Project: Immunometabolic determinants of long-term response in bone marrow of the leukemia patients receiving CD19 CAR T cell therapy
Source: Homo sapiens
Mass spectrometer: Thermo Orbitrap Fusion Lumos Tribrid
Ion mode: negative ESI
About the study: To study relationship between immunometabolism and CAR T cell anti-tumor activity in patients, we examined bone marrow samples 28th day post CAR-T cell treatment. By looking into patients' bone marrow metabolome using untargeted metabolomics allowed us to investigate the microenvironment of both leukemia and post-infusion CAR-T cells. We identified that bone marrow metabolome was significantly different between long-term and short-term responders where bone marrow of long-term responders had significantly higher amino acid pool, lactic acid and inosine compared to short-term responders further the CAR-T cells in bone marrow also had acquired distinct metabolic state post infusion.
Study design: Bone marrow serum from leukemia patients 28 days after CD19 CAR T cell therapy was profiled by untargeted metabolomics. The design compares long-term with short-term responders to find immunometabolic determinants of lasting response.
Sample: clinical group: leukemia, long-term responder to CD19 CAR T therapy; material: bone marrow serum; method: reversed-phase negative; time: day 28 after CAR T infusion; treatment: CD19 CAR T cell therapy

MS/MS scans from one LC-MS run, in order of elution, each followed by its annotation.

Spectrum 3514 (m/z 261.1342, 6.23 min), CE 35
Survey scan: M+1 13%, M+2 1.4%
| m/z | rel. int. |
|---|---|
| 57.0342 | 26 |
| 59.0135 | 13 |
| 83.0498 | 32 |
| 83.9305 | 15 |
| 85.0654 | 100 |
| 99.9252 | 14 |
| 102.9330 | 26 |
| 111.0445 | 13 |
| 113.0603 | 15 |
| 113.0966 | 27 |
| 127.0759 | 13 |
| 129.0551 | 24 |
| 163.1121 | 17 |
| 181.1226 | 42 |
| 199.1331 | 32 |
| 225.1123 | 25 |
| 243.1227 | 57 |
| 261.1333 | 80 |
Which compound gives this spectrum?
Ion C12H21O6-, likely [M-H]- of C12H22O6; structure open.
Peak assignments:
57.0342 = C3H5O-
59.0135 = C2H3O2-
83.0498 = C5H7O-
85.0654 = C5H9O-
111.0445 = C6H7O2-
113.0603 = C6H9O2-
113.0966 = C7H13O-
127.0759 = C7H11O2-
129.0551 = C6H9O3-
163.1121 = C11H15O-
181.1226 = C11H17O2-
199.1331 = C11H19O3-
225.1123 = C12H17O4-
243.1227 = C12H19O5-
261.1333 = C12H21O6- precursor
Structure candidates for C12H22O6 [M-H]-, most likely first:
0.33 6,7-dihydroxydodecanedioic acid, O=C(O)CCCCC(O)C(O)CCCCC(=O)O
0.06 O=C(O)CCCCC(O)CCC(O)CCC(=O)O (in silico)
0.61 not listed

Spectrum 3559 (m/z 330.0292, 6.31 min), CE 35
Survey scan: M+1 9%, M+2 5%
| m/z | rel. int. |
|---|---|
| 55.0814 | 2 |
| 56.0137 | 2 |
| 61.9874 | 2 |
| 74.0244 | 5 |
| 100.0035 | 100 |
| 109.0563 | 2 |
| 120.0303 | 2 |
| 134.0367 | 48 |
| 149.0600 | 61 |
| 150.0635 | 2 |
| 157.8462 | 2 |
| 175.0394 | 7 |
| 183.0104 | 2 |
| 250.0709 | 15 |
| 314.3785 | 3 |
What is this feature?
Ion C12H12NO8S-, likely [M-H]- of C12H13NO8S; structure open.
Peak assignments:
74.0244 = C2H4NO2-
100.0035 = C3H2NO3-
134.0367 = C8H6O2-•
149.0600 = C9H9O2-
175.0394 = C10H7O3-
250.0709 = C12H12NO5-
Structure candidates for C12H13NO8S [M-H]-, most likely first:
0.11 COc1cc(C=CC(=O)NCC(=O)O)ccc1OS(=O)(=O)O (in silico)
0.89 not listed

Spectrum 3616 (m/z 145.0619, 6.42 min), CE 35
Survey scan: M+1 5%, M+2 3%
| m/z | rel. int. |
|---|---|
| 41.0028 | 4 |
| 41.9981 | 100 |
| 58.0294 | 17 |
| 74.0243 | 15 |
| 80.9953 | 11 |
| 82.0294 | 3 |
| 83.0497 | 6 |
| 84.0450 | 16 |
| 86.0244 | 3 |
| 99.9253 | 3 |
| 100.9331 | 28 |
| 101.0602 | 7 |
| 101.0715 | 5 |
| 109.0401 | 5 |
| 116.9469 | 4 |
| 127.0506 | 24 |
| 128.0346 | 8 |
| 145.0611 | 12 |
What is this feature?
Ion formula C5H9N2O3-; adduct and structure open. Likely class: Carboxylic acids and derivatives.
Peak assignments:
41.9981 = CNO-
58.0294 = C2H4NO-
74.0243 = C2H4NO2-
84.0450 = C4H6NO-
101.0715 = C4H9N2O-
109.0401 = C5H5N2O-
127.0506 = C5H7N2O2-
128.0346 = C5H6NO3-
145.0611 = C5H9N2O3- precursor

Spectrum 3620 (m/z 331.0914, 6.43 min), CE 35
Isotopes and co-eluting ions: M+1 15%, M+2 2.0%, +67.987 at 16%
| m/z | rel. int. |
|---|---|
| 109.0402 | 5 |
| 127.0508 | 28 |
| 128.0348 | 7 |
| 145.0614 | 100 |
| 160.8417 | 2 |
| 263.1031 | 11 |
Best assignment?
Best structure, with high confidence: Phenylacetylglutamine, NC(=O)CCC(NC(=O)Cc1ccccc1)C(=O)O (C13H16N2O4, [M-H+HCOONa]-). Likely class: Carboxylic acids and derivatives. This ion alone may not settle the call.
Peak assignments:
109.0402 = C5H5N2O-
127.0508 = C5H7N2O2-
128.0348 = C5H6NO3- (piece *C(CCC(N)=O)C(=O)O)
145.0614 = C5H9N2O3- (piece *NC(CCC(N)=O)C(=O)O)
263.1031 = C13H15N2O4-

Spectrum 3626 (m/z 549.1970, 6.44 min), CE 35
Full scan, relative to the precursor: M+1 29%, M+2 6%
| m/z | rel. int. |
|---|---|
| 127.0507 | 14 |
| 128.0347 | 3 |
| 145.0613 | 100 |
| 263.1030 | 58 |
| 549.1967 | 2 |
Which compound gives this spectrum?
Ion formula C26H30N4NaO8-; adduct and structure open. This ion alone may not settle the call.
Peak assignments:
127.0507 = C5H7N2O2-
145.0613 = C5H9N2O3-
549.1967 = C26H30N4NaO8- precursor

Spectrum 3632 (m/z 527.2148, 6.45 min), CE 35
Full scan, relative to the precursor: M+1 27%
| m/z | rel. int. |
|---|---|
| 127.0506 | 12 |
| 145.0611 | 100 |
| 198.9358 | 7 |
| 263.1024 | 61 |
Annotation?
Ion formula C26H31N4O8-; adduct and structure open. Likely class: Carboxylic acids and derivatives.
Peak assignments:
127.0506 = C5H7N2O2-
145.0611 = C5H9N2O3-
263.1024 = C13H15N2O4-

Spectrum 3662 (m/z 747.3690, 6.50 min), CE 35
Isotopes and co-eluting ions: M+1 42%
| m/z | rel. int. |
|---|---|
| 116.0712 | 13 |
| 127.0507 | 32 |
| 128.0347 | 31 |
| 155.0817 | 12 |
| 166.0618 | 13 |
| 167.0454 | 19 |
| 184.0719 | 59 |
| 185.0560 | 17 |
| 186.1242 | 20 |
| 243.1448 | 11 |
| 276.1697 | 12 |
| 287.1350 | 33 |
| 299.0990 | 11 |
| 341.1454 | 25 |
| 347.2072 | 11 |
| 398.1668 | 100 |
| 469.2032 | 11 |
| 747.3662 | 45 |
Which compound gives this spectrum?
Ion C34H51N8O11-, likely [M-H]- of C34H52N8O11; structure open. Likely class: Polypeptides.
Peak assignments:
116.0712 = C5H10NO2-
127.0507 = C5H7N2O2-
128.0347 = C5H6NO3-
155.0817 = C7H11N2O2-
166.0618 = C7H8N3O2-
167.0454 = C7H7N2O3-
184.0719 = C7H10N3O3-
185.0560 = C7H9N2O4-
186.1242 = C8H16N3O2-
243.1448 = C10H19N4O3-
276.1697 = C15H22N3O2-
347.2072 = C18H27N4O3-
398.1668 = C16H24N5O7-
469.2032 = C19H29N6O8-
747.3662 = C34H51N8O11- precursor

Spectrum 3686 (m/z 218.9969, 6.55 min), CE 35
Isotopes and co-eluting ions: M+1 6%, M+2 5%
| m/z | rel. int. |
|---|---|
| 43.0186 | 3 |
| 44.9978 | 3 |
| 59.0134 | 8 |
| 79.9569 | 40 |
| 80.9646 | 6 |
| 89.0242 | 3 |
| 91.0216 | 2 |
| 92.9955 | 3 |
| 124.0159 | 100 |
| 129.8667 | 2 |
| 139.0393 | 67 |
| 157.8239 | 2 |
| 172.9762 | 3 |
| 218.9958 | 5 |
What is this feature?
Ion C7H7O6S-, likely [M-H]- of C7H8O6S; structure open. Likely class: Organic sulfuric acids and derivatives.
Peak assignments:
59.0134 = C2H3O2-
80.9646 = HO3S-
124.0159 = C6H4O3-•
139.0393 = C7H7O3-
218.9958 = C7H7O6S- precursor
Structure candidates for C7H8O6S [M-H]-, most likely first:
0.13 COc1cc(OS(=O)(=O)O)ccc1O (in silico)
0.09 (4-hydroxy-2-methoxyphenyl) hydrogen sulfate, COc1cc(O)ccc1OS(=O)(=O)O
0.06 2-methylpyrogallol sulfate, COc1c(O)cccc1OS(=O)(=O)O
0.72 not listed

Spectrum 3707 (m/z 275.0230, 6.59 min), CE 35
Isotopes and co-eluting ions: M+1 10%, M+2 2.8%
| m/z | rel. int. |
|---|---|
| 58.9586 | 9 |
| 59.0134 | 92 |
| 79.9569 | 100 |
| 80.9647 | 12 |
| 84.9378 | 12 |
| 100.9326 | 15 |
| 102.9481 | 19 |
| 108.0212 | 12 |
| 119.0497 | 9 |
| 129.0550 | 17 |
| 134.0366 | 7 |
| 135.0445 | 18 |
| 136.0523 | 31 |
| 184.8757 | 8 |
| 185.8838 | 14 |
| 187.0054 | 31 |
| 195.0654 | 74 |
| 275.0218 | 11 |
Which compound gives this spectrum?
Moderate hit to Dihydro-ferulic acid sulfate, COc1cc(CCC(=O)O)ccc1OS(=O)(=O)O; C10H12O7S as [M-H]-. The formula is firmer than the structure.
Peak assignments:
59.0134 = C2H3O2-
80.9647 = HO3S-
108.0212 = C6H4O2-•
119.0497 = C8H7O-
135.0445 = C8H7O2-
136.0523 = C8H8O2-•
195.0654 = C10H11O4-
275.0218 = C10H11O7S- precursor

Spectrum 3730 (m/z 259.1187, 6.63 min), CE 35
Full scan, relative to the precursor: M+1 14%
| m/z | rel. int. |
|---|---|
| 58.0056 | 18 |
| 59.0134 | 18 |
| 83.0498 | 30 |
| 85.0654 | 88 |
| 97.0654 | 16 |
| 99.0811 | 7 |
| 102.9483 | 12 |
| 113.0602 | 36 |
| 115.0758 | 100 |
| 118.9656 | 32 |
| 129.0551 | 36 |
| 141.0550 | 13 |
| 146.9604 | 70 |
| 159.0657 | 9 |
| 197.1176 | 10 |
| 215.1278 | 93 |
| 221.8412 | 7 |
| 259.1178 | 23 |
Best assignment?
Ion formula C12H19O6-; adduct and structure open.
Peak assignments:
59.0134 = C2H3O2-
83.0498 = C5H7O-
85.0654 = C5H9O-
97.0654 = C6H9O-
99.0811 = C6H11O-
113.0602 = C6H9O2-
115.0758 = C6H11O2-
129.0551 = C6H9O3-
141.0550 = C7H9O3-
159.0657 = C7H11O4-
197.1176 = C11H17O3-
215.1278 = C11H19O4-
259.1178 = C12H19O6- precursor

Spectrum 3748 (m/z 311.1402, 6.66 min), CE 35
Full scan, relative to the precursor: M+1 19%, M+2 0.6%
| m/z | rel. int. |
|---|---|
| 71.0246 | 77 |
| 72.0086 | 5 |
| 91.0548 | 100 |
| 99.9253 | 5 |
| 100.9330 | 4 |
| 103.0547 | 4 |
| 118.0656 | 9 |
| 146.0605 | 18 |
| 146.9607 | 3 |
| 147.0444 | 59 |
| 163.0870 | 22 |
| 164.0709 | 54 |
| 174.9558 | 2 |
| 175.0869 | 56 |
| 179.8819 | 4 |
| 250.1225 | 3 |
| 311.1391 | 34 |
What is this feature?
Ion formula C18H19N2O3-; adduct and structure open. Likely class: Carboxylic acids and derivatives.
Peak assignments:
71.0246 = C2H3N2O-
72.0086 = C2H2NO2-
91.0548 = C7H7-
118.0656 = C8H8N-
146.0605 = C9H8NO-
147.0444 = C9H7O2-
163.0870 = C9H11N2O-
164.0709 = C9H10NO2-
175.0869 = C10H11N2O-
311.1391 = C18H19N2O3- precursor

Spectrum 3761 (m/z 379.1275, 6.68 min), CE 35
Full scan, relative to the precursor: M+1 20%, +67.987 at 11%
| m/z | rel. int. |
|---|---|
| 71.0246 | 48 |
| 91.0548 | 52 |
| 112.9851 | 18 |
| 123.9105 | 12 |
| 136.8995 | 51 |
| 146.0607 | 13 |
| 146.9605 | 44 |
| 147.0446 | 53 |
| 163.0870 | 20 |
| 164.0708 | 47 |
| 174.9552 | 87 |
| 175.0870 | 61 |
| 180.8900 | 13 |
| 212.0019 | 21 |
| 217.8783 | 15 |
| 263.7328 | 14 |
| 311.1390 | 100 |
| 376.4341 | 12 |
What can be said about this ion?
Phe-Phe, NC(Cc1ccccc1)C(=O)NC(Cc1ccccc1)C(=O)O or a close isomer (C18H20N2O3, [M-H+HCOONa]-). Likely class: Carboxylic acids and derivatives. This ion alone may not settle the call.
Peak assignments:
71.0246 = C2H3N2O-
91.0548 = C7H7-
112.9851 = C2H2NaO4-
146.0607 = C9H8NO-
147.0446 = C9H7O2-
163.0870 = C9H11N2O-
164.0708 = C9H10NO2-
175.0870 = C10H11N2O-
311.1390 = C18H19N2O3-

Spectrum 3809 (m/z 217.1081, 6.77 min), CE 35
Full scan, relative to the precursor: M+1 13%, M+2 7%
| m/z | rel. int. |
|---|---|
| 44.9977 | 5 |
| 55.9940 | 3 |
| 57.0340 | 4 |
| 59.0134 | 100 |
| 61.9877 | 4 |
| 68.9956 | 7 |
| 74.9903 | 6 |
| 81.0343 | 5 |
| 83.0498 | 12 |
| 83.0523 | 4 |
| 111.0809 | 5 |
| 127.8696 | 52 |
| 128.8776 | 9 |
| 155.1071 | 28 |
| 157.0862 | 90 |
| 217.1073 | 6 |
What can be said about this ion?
Ion formula C10H17O5-; adduct and structure open.
Peak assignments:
44.9977 = CHO2-
57.0340 = C3H5O-
59.0134 = C2H3O2-
81.0343 = C5H5O-
83.0498 = C5H7O-
111.0809 = C7H11O-
155.1071 = C9H15O2-
157.0862 = C8H13O3-
217.1073 = C10H17O5- precursor

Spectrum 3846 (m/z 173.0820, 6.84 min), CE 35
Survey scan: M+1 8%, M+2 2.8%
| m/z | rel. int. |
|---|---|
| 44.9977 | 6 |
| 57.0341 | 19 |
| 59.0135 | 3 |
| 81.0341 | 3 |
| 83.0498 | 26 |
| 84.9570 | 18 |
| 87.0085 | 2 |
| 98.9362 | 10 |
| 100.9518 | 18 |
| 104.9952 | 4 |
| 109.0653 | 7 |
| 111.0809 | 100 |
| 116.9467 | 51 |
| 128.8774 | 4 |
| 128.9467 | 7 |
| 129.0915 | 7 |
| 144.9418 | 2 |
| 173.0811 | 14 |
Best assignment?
Ion C8H13O4-, likely [M-H]- of C8H14O4; structure open. Likely class: Fatty Acyls.
Peak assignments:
44.9977 = CHO2-
57.0341 = C3H5O-
83.0498 = C5H7O-
109.0653 = C7H9O-
111.0809 = C7H11O-
129.0915 = C7H13O2-
173.0811 = C8H13O4- precursor
Structure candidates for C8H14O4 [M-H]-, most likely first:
0.30 Suberic acid, O=C(O)CCCCCCC(=O)O
0.04 2-Ethyladipic acid, CCC(CCCC(=O)O)C(=O)O
0.66 not listed

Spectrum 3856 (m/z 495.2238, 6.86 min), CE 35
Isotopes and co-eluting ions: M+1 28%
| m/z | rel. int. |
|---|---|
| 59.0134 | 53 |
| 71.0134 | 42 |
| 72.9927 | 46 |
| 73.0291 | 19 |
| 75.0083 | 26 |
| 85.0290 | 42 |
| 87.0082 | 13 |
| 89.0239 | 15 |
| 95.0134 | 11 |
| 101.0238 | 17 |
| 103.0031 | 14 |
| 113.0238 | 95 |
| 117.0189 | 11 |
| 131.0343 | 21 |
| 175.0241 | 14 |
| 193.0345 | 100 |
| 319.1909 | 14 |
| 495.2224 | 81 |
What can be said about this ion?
Ion C25H35O10-, likely [M-H]- of C25H36O10; structure open.
Peak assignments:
59.0134 = C2H3O2-
71.0134 = C3H3O2-
72.9927 = C2HO3-
73.0291 = C3H5O2-
75.0083 = C2H3O3-
85.0290 = C4H5O2-
87.0082 = C3H3O3-
89.0239 = C3H5O3-
95.0134 = C5H3O2-
101.0238 = C4H5O3-
103.0031 = C3H3O4-
113.0238 = C5H5O3-
117.0189 = C4H5O4-
131.0343 = C5H7O4-
175.0241 = C6H7O6-
193.0345 = C6H9O7-
495.2224 = C25H35O10- precursor

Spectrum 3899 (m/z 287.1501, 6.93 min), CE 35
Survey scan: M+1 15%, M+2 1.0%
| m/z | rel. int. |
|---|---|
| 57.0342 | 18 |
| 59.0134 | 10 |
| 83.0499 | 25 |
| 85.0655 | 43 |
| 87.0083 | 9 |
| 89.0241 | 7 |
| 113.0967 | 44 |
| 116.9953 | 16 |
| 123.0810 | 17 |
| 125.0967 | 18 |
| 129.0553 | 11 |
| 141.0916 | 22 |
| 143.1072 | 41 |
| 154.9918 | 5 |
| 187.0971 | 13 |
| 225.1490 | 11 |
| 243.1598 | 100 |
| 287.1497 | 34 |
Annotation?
Ion C14H23O6-, likely [M-H]- of C14H24O6; structure open.
Peak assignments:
57.0342 = C3H5O-
59.0134 = C2H3O2-
83.0499 = C5H7O-
85.0655 = C5H9O-
87.0083 = C3H3O3-
89.0241 = C3H5O3-
113.0967 = C7H13O-
123.0810 = C8H11O-
125.0967 = C8H13O-
129.0553 = C6H9O3-
141.0916 = C8H13O2-
143.1072 = C8H15O2-
187.0971 = C9H15O4-
225.1490 = C13H21O3-
243.1598 = C13H23O4-
287.1497 = C14H23O6- precursor

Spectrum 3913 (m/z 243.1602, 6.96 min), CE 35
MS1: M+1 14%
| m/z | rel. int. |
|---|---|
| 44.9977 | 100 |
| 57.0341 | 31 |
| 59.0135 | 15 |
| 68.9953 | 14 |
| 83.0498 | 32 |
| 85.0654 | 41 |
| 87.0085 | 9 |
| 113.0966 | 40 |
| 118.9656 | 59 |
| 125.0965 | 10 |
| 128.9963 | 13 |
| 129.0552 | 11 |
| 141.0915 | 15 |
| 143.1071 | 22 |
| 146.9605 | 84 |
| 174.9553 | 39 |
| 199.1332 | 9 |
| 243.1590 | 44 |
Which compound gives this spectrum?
Ion formula C13H23O4-; adduct and structure open.
Peak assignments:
44.9977 = CHO2-
57.0341 = C3H5O-
59.0135 = C2H3O2-
83.0498 = C5H7O-
85.0654 = C5H9O-
87.0085 = C3H3O3-
113.0966 = C7H13O-
125.0965 = C8H13O-
129.0552 = C6H9O3-
141.0915 = C8H13O2-
143.1071 = C8H15O2-
199.1332 = C11H19O3-
243.1590 = C13H23O4- precursor

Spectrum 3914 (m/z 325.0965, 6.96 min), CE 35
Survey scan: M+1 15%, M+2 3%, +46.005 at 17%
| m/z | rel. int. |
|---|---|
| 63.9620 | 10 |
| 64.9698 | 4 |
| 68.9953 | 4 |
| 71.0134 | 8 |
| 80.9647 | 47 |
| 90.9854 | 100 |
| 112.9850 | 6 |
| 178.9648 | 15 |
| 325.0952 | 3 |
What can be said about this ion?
Ion C12H21O8S-, likely [M-H]- of C12H22O8S; structure open.
Peak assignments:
71.0134 = C3H3O2-
80.9647 = HO3S-
90.9854 = C2H3O2S-
178.9648 = C4H3O6S-
325.0952 = C12H21O8S- precursor

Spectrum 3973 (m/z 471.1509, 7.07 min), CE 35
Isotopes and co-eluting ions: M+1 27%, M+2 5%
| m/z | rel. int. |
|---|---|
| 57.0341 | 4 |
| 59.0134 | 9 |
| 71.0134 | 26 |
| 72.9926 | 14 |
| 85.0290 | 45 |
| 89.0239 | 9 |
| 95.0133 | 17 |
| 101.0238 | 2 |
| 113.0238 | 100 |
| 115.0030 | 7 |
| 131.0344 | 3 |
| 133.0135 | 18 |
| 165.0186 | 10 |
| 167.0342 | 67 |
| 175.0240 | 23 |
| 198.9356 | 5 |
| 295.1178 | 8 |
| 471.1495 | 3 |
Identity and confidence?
Ion C21H27O12-, likely [M-H]- of C21H28O12; structure open.
Peak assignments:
57.0341 = C3H5O-
59.0134 = C2H3O2-
71.0134 = C3H3O2-
72.9926 = C2HO3-
85.0290 = C4H5O2-
89.0239 = C3H5O3-
95.0133 = C5H3O2-
113.0238 = C5H5O3-
115.0030 = C4H3O4-
133.0135 = C4H5O5-
165.0186 = C8H5O4-
167.0342 = C8H7O4-
175.0240 = C6H7O6-
295.1178 = C15H19O6-
471.1495 = C21H27O12- precursor

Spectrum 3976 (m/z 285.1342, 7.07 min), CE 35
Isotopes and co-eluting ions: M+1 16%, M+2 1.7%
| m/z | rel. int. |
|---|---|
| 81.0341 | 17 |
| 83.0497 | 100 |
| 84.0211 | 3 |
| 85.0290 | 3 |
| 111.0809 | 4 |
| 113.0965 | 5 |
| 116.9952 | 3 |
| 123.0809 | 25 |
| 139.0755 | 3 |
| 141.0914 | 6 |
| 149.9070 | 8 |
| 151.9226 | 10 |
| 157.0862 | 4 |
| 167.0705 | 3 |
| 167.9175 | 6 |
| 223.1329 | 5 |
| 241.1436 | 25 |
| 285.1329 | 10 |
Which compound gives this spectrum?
Ion C14H21O6-, likely [M-H]- of C14H22O6; structure open.
Peak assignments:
81.0341 = C5H5O-
83.0497 = C5H7O-
111.0809 = C7H11O-
113.0965 = C7H13O-
123.0809 = C8H11O-
141.0914 = C8H13O2-
223.1329 = C13H19O3-
241.1436 = C13H21O4-
285.1329 = C14H21O6- precursor

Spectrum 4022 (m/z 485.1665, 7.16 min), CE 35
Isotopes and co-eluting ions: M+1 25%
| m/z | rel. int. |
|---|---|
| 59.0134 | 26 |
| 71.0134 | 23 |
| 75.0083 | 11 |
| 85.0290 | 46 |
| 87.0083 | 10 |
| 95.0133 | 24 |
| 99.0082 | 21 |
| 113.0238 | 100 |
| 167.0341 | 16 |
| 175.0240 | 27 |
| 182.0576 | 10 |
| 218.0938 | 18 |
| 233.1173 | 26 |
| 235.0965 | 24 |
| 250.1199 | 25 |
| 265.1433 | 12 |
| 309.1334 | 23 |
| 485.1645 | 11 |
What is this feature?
Ion C22H29O12-, likely [M-H]- of C22H30O12; structure open.
Peak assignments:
59.0134 = C2H3O2-
71.0134 = C3H3O2-
75.0083 = C2H3O3-
85.0290 = C4H5O2-
87.0083 = C3H3O3-
95.0133 = C5H3O2-
99.0082 = C4H3O3-
113.0238 = C5H5O3-
167.0341 = C8H7O4-
175.0240 = C6H7O6-
218.0938 = C13H14O3-•
233.1173 = C14H17O3-
235.0965 = C13H15O4-
250.1199 = C14H18O4-•
265.1433 = C15H21O4-
309.1334 = C16H21O6-
485.1645 = C22H29O12- precursor

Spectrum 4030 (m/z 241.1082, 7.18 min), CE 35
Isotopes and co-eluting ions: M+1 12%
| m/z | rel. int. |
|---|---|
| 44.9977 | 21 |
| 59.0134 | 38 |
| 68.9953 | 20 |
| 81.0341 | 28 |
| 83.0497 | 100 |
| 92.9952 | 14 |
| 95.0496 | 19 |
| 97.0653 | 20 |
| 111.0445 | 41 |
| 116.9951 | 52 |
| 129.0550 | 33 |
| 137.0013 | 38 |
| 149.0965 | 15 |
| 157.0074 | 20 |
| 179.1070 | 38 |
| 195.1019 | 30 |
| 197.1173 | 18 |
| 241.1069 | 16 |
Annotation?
Ion formula C12H17O5-; adduct and structure open.
Peak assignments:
44.9977 = CHO2-
59.0134 = C2H3O2-
81.0341 = C5H5O-
83.0497 = C5H7O-
95.0496 = C6H7O-
97.0653 = C6H9O-
111.0445 = C6H7O2-
129.0550 = C6H9O3-
149.0965 = C10H13O-
179.1070 = C11H15O2-
195.1019 = C11H15O3-
197.1173 = C11H17O3-
241.1069 = C12H17O5- precursor

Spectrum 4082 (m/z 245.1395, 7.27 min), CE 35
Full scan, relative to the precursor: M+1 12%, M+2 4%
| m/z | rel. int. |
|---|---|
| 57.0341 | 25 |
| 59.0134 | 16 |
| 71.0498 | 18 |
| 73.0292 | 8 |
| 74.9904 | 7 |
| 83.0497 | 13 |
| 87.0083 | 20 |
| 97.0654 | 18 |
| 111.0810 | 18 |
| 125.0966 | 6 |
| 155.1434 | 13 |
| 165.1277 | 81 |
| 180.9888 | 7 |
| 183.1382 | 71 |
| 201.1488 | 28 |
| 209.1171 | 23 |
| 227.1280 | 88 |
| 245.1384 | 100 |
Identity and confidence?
Ion C12H21O5-, likely [M-H]- of C12H22O5; structure open.
Peak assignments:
57.0341 = C3H5O-
59.0134 = C2H3O2-
71.0498 = C4H7O-
73.0292 = C3H5O2-
83.0497 = C5H7O-
87.0083 = C3H3O3-
97.0654 = C6H9O-
111.0810 = C7H11O-
125.0966 = C8H13O-
155.1434 = C10H19O-
165.1277 = C11H17O-
183.1382 = C11H19O2-
201.1488 = C11H21O3-
209.1171 = C12H17O3-
227.1280 = C12H19O4-
245.1384 = C12H21O5- precursor
Structure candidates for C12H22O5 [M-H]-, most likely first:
0.20 5-hydroxydodecanedioic acid, O=C(O)CCCCCCC(O)CCCC(=O)O
0.16 6-hydroxydodecanedioic acid, O=C(O)CCCCCC(O)CCCCC(=O)O
0.06 4-hydroxydodecanedioic acid, O=C(O)CCCCCCCC(O)CCC(=O)O (in silico)
0.58 not listed

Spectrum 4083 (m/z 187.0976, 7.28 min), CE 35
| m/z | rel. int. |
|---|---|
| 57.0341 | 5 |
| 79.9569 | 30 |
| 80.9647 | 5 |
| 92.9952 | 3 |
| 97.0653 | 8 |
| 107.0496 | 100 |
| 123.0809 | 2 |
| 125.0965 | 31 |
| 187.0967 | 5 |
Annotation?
Ion C9H15O4-, likely [M-H]- of C9H16O4; structure open.
Peak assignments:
57.0341 = C3H5O-
97.0653 = C6H9O-
107.0496 = C7H7O-
125.0965 = C8H13O-
187.0967 = C9H15O4- precursor
Structure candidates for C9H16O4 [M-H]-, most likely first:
0.09 3,4-dimethylheptanedioic acid, CC(CCC(=O)O)C(C)CC(=O)O
0.05 Azelaic acid, O=C(O)CCCCCCCC(=O)O
0.86 not listed

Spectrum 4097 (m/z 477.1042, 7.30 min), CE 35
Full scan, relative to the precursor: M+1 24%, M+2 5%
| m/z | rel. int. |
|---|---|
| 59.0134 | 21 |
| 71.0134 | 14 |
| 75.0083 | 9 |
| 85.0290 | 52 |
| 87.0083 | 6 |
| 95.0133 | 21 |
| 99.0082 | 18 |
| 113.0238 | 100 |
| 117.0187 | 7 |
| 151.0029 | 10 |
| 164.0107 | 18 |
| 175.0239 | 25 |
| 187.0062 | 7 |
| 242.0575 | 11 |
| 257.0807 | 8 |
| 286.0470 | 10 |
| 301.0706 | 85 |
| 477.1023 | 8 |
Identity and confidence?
Ion formula C22H21O12-; adduct and structure open.
Peak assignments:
59.0134 = C2H3O2-
71.0134 = C3H3O2-
75.0083 = C2H3O3-
85.0290 = C4H5O2-
87.0083 = C3H3O3-
95.0133 = C5H3O2-
99.0082 = C4H3O3-
113.0238 = C5H5O3-
117.0187 = C4H5O4-
175.0239 = C6H7O6-
242.0575 = C14H10O4-•
257.0807 = C15H13O4-
301.0706 = C16H13O6-
477.1023 = C22H21O12- precursor

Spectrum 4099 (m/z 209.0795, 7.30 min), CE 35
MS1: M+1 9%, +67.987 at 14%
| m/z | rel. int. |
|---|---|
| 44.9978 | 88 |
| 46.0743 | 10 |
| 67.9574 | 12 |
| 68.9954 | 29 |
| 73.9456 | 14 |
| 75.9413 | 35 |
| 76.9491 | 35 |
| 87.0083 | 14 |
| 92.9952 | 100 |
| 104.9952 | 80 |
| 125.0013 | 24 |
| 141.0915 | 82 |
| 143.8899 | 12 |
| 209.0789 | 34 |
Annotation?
Ion C9H14NaO4-, likely [M+Na-2H]- of C9H16O4; structure open. Likely class: Fatty Acyls. This ion alone may not settle the call.
Peak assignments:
44.9978 = CHO2-
68.9954 = CH2NaO2-
87.0083 = C3H3O3-
92.9952 = C3H2NaO2-
104.9952 = C4H2NaO2-
141.0915 = C8H13O2-
209.0789 = C9H14NaO4- precursor

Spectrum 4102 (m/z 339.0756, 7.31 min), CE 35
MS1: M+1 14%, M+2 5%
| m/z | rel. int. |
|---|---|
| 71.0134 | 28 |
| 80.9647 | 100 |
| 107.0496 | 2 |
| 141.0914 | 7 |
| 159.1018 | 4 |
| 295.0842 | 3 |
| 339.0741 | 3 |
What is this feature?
Ion C12H19O9S-, likely [M-H]- of C12H20O9S; structure open. Likely class: Fatty Acyls.
Peak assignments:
71.0134 = C3H3O2-
80.9647 = HO3S-
141.0914 = C8H13O2-
339.0741 = C12H19O9S- precursor

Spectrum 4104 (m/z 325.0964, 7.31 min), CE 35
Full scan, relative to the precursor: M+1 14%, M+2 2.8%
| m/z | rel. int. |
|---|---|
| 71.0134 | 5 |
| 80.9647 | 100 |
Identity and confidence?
Ion C12H21O8S-, likely [M-H]- of C12H22O8S; structure open. Likely class: Fatty Acyls.
Peak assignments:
71.0134 = C3H3O2-
80.9647 = HO3S-

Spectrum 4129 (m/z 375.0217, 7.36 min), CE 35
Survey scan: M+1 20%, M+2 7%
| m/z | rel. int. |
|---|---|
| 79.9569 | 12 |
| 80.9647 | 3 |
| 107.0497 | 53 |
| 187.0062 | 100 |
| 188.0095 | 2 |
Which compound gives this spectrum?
Ion formula C14H15O8S2-; adduct and structure open. Likely class: Organic sulfuric acids and derivatives.
Peak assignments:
107.0497 = C7H7O-
187.0062 = C7H7O4S-
